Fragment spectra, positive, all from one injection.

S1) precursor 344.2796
main peaks (above 15% of base peak): 55.0548 [C4H7+] 57.0705 [C4H9+] 67.0546 [C5H7+] 69.0703 [C5H9+] 81.0702 [C6H9+] 83.0858 [C6H11+] 85.0649 [C5H9O+] 85.1015 [C6H13+] 91.0544 [C7H7+] 93.0700 [C7H9+] 95.0857 [C7H11+] 97.1014 [C7H13+] 105.0700 [C8H9+] 107.0856 [C8H11+] 109.0650 [C7H9O+] 109.1015 [C8H13+] 113.0964 [C7H13O+] 119.0858 [C9H11+] 121.1013 123.1168 [C9H15+] 127.1120 [C8H15O+] 133.1017 [C10H13+] 135.1167 [C10H15+] 139.1120 [C9H15O+] 147.1173 [C11H15+] 149.1330 [C11H17+] 161.1328 [C12H17+] 217.1439 [C11H21O4+] 233.1535 234.1569 277.2161 [C18H29O2+ (CH9NO2 lost)] 288.1810 295.2268 [C18H31O3+ (CH7NO lost)] 299.2385 303.2316
other peaks (below 15%): 173.1321 [C13H17+]
ID: Likely formula C19H34O4 ([M+NH4]+, ion C19H38NO4+). Confidence 0.94. It comes off at 306 s.
Possible structures for C19H34O4 [M+NH4]+ (probability): CCCCCCCC(=O)C1OC1CCCCCCCC(=O)OC (in silico): 8% | other: 92%

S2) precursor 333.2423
main peaks (above 15% of base peak): 57.0704 [C4H9+] 69.0702 [C5H9+] 81.0701 [C6H9+] 83.0857 [C6H11+] 91.0544 [C7H7+] 93.0700 [C7H9+] 95.0856 [C7H11+] 107.0856 [C8H11+] 109.1013 [C8H13+] 121.1013 125.1326 135.1171 [C10H15+] 147.1171 [C11H15+] 149.1327 [C11H17+] 163.1485 [C12H19+] 191.1069 [C12H15O2+] 219.2108 245.1544 [C16H21O2+ (C5H12O lost)] 315.2320 [C21H31O2+ (H2O lost)]
other peaks (below 15%): 55.0548 [C4H7+] 67.0546 [C5H7+] 71.0858 [C5H11+] 89.0599 97.1014 [C7H13+] 105.0701 [C8H9+] 119.0856 [C9H11+] 123.1170 [C9H15+] 131.0856 [C10H11+] 133.1012 [C10H13+] 145.1015 [C11H13+] 157.1011 173.0962 199.1484 227.1438 231.1391 [C15H19O2+] 316.2343
ID: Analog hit: FA 20:3 | [M+H-H2O]+ | delta +43.9898 | +CO2. Ion formula C21H33O3+. The formula is firmer than the structure. It comes off at 307 s.

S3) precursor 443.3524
main peaks (above 15% of base peak): 57.0704 [C4H9+] 67.0545 [C5H7+] 69.0703 [C5H9+] 81.0701 [C6H9+] 83.0857 [C6H11+] 93.0700 [C7H9+] 95.0857 [C7H11+] 97.0649 97.1013 [C7H13+] 105.0702 [C8H9+] 107.0857 [C8H11+] 109.0651 109.1013 [C8H13+] 119.0859 [C9H11+] 121.1013 123.1169 [C9H15+] 133.1016 [C10H13+] 135.1170 [C10H15+] 137.1329 145.1011 [C11H13+] 147.1171 [C11H15+] 149.1328 [C11H17+] 157.1014 159.1174 [C12H15+] 161.1326 [C12H17+] 163.1485 [C12H19+] 173.1331 [C13H17+] 175.1119 175.1487 [C13H19+] 187.1478 [C14H19+] 189.1635 [C14H21+] 201.1632 [C15H21+] 285.1855 [C19H25O2+] 407.3351 409.3127 425.3472
ID: Level 3: related to the [M+H-H2O]+ ion of 22R-hydroxycholesterol (LMST01010086), CC(C)CCC(O)C(C)C1CCC2C3CC=C4CC(O)CCC4(C)C3CCC12C, with +C2H2O2 (+58.0055 Da). That gives C29H47O3+. The formula is firmer than the structure. It comes off at 308 s.

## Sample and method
Source given for the study: environmental samples
Instrument: Q Exactive
Preparation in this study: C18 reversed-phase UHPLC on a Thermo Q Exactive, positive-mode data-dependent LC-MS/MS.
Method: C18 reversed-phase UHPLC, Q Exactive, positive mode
Dataset: EMP 500 Metabolomics
Tags: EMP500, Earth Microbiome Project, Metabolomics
